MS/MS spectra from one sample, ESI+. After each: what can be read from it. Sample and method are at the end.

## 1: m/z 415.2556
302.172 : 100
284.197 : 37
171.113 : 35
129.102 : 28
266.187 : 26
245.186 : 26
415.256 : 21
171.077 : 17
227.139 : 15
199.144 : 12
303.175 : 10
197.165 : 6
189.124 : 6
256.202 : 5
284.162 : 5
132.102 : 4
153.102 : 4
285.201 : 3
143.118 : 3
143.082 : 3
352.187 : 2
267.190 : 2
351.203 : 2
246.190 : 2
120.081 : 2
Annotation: C19H35N4O6+; most likely C19H34N4O6 as [M+H]+. No structure assigned. Retention 156 s.
Peaks:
  415.256 = precursor
  302.172 = C13H24N3O5+
  284.197 = C14H26N3O3+
  284.162 = C13H22N3O4+
  266.187 = C14H24N3O2+
  256.202 = C13H26N3O2+
  245.186 = C12H25N2O3+
  227.139 = C11H19N2O3+
  199.144 = C10H19N2O2+
  197.165 = C11H21N2O+
  189.124 = C8H17N2O3+
  171.113 = C8H15N2O2+
  171.077 = C7H11N2O3+
  153.102 = C8H13N2O+
  132.102 = C6H14NO2+

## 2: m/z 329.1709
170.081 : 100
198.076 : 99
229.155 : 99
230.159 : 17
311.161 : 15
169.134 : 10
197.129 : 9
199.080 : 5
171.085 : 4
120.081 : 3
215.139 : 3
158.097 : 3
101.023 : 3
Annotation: C15H25N2O6+; most likely C15H24N2O6 as [M+H]+. No structure assigned. Retention 160 s.
Peaks:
  311.161 = C15H23N2O5+
  229.155 = C11H21N2O3+
  198.076 = C9H12NO4+
  197.129 = C10H17N2O2+
  170.081 = C8H12NO3+
  169.134 = C9H17N2O+
Candidates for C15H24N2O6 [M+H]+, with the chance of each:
  CCC(C)C(NC(=O)C1CCCN1C(=O)CCC(=O)O)C(=O)O (in silico): 14%
  CC(C)CC(NC(=O)C1CCCN1C(=O)CCC(=O)O)C(=O)O (in silico): 6%
  none of these: 80%

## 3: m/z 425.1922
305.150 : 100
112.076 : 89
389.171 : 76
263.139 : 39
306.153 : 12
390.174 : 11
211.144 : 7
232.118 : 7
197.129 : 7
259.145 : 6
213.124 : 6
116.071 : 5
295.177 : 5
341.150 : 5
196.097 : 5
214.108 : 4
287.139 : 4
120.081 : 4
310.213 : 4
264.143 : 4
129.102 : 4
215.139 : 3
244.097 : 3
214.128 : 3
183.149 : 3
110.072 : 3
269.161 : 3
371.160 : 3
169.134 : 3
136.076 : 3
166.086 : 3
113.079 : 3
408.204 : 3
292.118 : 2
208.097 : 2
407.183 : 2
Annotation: C20H29N2O8+; most likely C20H28N2O8 as [M+H]+. No structure assigned. Class: Carboxylic acids and derivatives. Retention 163 s.
Peaks:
  389.171 = C20H25N2O6+
  341.150 = C19H21N2O4+
  305.150 = C16H21N2O4+
  287.139 = C16H19N2O3+
  263.139 = C14H19N2O3+
  259.145 = C15H19N2O2+
  232.118 = C10H18NO5+
  214.108 = C10H16NO4+
  213.124 = C10H17N2O3+
  211.144 = C11H19N2O2+
  197.129 = C10H17N2O2+
  196.097 = C10H14NO3+
  116.071 = C5H10NO2+
  112.076 = C6H10NO+

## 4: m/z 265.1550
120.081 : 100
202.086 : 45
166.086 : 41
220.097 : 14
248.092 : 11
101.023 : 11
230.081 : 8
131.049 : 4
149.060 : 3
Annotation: C14H21N2O3+; most likely C14H20N2O3 as [M+H]+. No structure assigned. Class: Carboxylic acids and derivatives. Retention 163 s.
Peaks:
  220.097 = C12H14NO3+
  202.086 = C12H12NO2+
  166.086 = C9H12NO2+
  101.023 = C4H5O3+
Candidates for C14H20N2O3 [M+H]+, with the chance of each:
  Valylphenylalanine, CC(C)C(N)C(=O)NC(Cc1ccccc1)C(=O)O: 14%
  2-(5-aminopentanoylamino)-3-phenylpropanoic acid, NCCCCC(=O)NC(Cc1ccccc1)C(=O)O: 4%
  none of these: 82%

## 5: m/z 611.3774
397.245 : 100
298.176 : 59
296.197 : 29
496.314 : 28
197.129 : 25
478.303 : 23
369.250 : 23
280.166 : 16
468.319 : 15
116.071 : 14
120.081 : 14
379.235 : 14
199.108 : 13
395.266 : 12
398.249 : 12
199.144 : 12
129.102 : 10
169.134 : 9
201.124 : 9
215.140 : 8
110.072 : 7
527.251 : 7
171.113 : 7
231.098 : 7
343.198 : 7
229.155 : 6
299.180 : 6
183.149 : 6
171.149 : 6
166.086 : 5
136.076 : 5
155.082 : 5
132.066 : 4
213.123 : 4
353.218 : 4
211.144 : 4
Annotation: C29H51N6O8+; most likely C29H50N6O8 as [M+H]+. No structure assigned. Class: Polypeptides. Retention 164 s.
Peaks:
  496.314 = C24H42N5O6+
  478.303 = C24H40N5O5+
  468.319 = C23H42N5O5+
  397.245 = C19H33N4O5+
  379.235 = C19H31N4O4+
  343.198 = C15H27N4O5+
  298.176 = C14H24N3O4+
  296.197 = C15H26N3O3+
  280.166 = C14H22N3O3+
  229.155 = C11H21N2O3+
  215.140 = C10H19N2O3+
  213.123 = C10H17N2O3+
  211.144 = C11H19N2O2+
  201.124 = C9H17N2O3+
  199.144 = C10H19N2O2+
  199.108 = C9H15N2O3+
  197.129 = C10H17N2O2+
  183.149 = C10H19N2O+
  171.149 = C9H19N2O+
  171.113 = C8H15N2O2+
  169.134 = C9H17N2O+
  166.086 = C9H12NO2+
  155.082 = C7H11N2O2+
  136.076 = C8H10NO+
  132.066 = C5H10NO3+
  116.071 = C5H10NO2+
  110.072 = C5H8N3+
Candidates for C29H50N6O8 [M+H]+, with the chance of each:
  CC(C)C(NC(=O)C(NC(=O)C1CCCN1C(=O)C(N)C(C)O)C(C)C)C(=O)NC(C(=O)N1CCCC1C(=O)O)C(C)C (in silico): 19%
  none of these: 81%

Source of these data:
Sample origin: Bacillus sp. OK838
MS platform: Q Exactive
Material: culture supernatant
Strain: Bacillus sp. OK838
Method: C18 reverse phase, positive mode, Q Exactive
Extract: methanol-water (1:1)
Medium: R2A
Project: Populus trees 153 microbial isolates
